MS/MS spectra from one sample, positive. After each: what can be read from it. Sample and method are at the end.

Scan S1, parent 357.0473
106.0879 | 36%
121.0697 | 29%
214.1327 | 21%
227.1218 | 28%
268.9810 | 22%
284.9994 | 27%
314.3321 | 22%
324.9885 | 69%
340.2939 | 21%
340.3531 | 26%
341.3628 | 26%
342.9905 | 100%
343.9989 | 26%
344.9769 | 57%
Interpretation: Not annotated. Observed at 365 s.

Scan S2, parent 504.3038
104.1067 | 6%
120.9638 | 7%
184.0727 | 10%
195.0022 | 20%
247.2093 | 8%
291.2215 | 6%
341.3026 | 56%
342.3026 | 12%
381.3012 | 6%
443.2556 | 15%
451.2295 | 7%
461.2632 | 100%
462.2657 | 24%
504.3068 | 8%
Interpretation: Fragments: 461.2632 C21H43NaO7P+, 341.3026 C21H41O3+, 195.0022 C3H9NaO6P+. Level 3: C23H48NO7P | [M+Na]+ | LPE 18:0 or isomer. Branching and the place of the chain on the backbone are not determined. Belongs to lysophosphatidylethanolamine. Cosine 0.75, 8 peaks. Observed at 382 s.

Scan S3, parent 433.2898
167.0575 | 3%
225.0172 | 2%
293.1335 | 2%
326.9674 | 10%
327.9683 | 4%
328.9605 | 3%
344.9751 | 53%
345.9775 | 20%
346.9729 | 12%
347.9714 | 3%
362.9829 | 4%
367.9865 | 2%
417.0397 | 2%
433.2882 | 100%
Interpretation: No annotation. Observed at 404 s.

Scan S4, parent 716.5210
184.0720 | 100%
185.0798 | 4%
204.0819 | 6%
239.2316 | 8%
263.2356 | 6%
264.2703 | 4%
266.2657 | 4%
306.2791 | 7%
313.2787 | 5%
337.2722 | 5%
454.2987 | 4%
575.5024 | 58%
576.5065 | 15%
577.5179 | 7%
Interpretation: Fragments: 577.5179 C37H69O4+, 575.5024 C37H67O4+, 306.2791 C20H36NO+, 184.0720 C5H15NO4P+. The ion is C39H75NO8P+. Class: Glycerophospholipids. Estimated probability 1.00. Observed at 465 s.

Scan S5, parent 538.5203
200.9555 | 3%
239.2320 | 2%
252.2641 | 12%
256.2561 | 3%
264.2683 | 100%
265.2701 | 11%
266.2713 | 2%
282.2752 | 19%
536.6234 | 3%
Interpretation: Lipid: Cer 18:1;O2/16:0 (C34H67NO3, [M+H]+). Observed at 562 s.

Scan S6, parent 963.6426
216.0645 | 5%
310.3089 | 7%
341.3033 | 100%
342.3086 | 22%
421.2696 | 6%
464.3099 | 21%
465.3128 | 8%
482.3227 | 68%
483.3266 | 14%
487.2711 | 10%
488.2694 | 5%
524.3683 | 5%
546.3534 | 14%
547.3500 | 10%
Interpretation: The ion is C46H97N2O14P2+. Class: Glycerophospholipids. Estimated probability 0.95. Observed at 382 s.

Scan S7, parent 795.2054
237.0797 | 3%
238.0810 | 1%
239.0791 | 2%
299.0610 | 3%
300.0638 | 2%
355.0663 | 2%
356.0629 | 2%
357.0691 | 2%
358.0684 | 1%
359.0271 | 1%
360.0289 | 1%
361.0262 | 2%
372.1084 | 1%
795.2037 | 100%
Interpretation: No confident match or formula. Observed at 569 s.

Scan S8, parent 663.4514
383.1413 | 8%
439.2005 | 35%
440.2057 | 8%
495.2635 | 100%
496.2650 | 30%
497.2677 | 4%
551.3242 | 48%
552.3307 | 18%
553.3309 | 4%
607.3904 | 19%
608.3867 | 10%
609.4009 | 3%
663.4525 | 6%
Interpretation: Fragment formulas: 607.3904 C38H56O4P+, 551.3242 C34H48O4P+, 495.2635 C30H40O4P+, 439.2005 C26H32O4P+. Putatively Tris(2,4-di-tert-butylphenyl)phosphate (C42H63O4P, [M+H]+): C(C)(C)(C)c1cc(C(C)(C)C)ccc1OP(=O)(Oc1ccc(C(C)(C)C)cc1C(C)(C)C)Oc1ccc(C(C)(C)C)cc1C(C)(C)C. Class: Organic acids and derivatives / Organic phosphoric acids and derivatives. Observed at 585 s.

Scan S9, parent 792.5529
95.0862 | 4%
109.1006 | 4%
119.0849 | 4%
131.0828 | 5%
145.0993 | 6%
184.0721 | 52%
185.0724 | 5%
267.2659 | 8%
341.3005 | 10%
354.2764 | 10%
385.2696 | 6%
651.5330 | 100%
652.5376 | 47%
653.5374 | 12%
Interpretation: The ion is C45H79NO8P+. Class: Glycerophospholipids. Estimated probability 1.00. Observed at 503 s.

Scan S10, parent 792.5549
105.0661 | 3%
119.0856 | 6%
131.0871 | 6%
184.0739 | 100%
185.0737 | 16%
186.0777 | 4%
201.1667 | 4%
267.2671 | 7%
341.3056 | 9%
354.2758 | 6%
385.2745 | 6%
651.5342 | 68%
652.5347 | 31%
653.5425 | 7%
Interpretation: Assigned ions: 341.3056 C21H41O3+, 267.2671 C18H35O+, 119.0856 C9H11+. The ion is C45H79NO8P+. Class: Glycerophospholipids. Estimated probability 0.97. Observed at 496 s.

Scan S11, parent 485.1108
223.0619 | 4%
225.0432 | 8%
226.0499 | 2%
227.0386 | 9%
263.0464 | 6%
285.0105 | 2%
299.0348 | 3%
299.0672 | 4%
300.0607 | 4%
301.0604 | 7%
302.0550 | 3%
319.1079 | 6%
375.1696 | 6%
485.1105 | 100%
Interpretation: The ion is C23H21F3N2NaO3S+. Another ion of the same compound would help confirm this. Estimated probability 0.90. Observed at 424 s.

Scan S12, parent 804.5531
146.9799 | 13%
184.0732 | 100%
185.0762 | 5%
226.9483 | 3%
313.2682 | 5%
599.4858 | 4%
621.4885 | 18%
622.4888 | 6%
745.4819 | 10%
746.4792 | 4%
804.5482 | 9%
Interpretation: Lipid PC 38:7 (C46H78NO8P, [M+H]+); chains and positions are not fixed. Estimated probability 0.93. Observed at 526 s.

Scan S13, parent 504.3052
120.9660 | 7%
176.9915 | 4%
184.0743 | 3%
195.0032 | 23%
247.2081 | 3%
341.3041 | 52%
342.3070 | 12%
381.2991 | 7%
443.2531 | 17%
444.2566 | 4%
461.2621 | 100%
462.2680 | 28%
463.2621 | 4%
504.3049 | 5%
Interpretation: [M+Na]+ of C23H48NO7P. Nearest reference: LPE 18:0; the fit is partial. Belongs to lysophosphatidylethanolamine. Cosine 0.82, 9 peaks. Observed at 381 s.

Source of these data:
Source given for the study: animalia
Instrument: maXis
Preparation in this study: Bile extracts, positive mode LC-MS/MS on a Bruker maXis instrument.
Method: positive mode LC-MS/MS, maXis
Material: bile
Study: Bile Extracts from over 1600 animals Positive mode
Tags: Bile Acids, Animals, Bile Salts
